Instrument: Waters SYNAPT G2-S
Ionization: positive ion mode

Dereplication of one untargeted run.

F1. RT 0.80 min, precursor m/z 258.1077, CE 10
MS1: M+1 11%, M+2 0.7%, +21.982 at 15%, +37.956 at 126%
over 15%: [104.1064 [C5H14NO+] 124.9991 [C2H6O4P+] 184.0727 [C5H15NO4P+] 258.1069 [C8H21NO6P+ (precursor)] 166.0611 [C5H13NO3P+]]
up to 15%: [130.0508 240.1014 181.0254 [C5H10O5P+] 140.9843 179.8951]
Assignment: Ion formula C8H21NO6P+; adduct and structure open.

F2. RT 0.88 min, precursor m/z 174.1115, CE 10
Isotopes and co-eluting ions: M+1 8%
over 15%: [174.1112 [C8H16NO3+ (precursor)] 81.0690 [C6H9+] 118.9192 79.0529 [C6H7+] 128.1066 [C7H14NO+] 136.9284]
up to 15%: [98.9843 109.1428]
Assignment: Ion formula C8H16NO3+; adduct and structure open.

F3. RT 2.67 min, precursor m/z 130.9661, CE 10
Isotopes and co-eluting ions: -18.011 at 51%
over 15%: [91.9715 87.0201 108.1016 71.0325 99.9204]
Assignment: Unassigned.

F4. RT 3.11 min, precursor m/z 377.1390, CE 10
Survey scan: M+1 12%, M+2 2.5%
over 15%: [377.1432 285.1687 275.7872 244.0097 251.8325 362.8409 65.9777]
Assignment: No annotation.

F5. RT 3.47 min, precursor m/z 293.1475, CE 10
over 15%: [147.0427 [C9H7O2+] 147.1126 [C6H15N2O2+]]
up to 15%: [119.0455 [C3H7N2O3+] 166.0186 120.0478 163.9560 120.0521 106.1469 84.0828 91.0527 145.0726 222.1307 226.9647]
Assignment: C15H21N2O4+; most likely C15H20N2O4 as [M+H]+. No structure assigned. Class: Cinnamic acids and derivatives.
Ranked candidates for C15H20N2O4 [M+H]+: NC(CCCCNC(=O)C=Cc1ccc(O)cc1)C(=O)O (in silico) 0.25 | other 0.75

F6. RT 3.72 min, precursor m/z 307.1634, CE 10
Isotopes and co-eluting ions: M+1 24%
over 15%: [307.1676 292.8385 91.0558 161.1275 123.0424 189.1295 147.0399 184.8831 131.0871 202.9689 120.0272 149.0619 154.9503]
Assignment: No annotation.

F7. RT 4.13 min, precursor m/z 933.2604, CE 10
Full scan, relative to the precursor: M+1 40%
over 15%: [317.0638 [C16H13O7+] 933.2601 [C43H49O23+ (precursor)] 318.0673]
up to 15%: [479.1153 [C22H23O12+] 771.2079 [C37H39O18+] 772.2108 319.0634 771.2256]
Assignment: Petunidin-3-coumaroyl rutinoside-5-glucoside, C43H49O23, [M]+, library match (level 2). SMILES COc1cc(-c2[o+]c3cc(O)cc(OC4OC(CO)C(O)C(O)C4O)c3cc2OC2OC(COC3OC(C)C(OC(=O)C=Cc4ccc(O)cc4)C(O)C3O)C(O)C(O)C2O)cc(O)c1O A positional isomer or stereoisomer could give the same spectrum.

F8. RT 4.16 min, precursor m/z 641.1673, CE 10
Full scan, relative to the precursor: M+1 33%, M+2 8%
over 15%: [317.0641 [C16H13O7+] 641.1700 [C28H33O17+ (precursor)] 479.1161 [C22H23O12+] 318.0676]
up to 15%: [480.1144]
Assignment: Ion formula C28H33O17+; adduct and structure open. Class: Flavonoids.
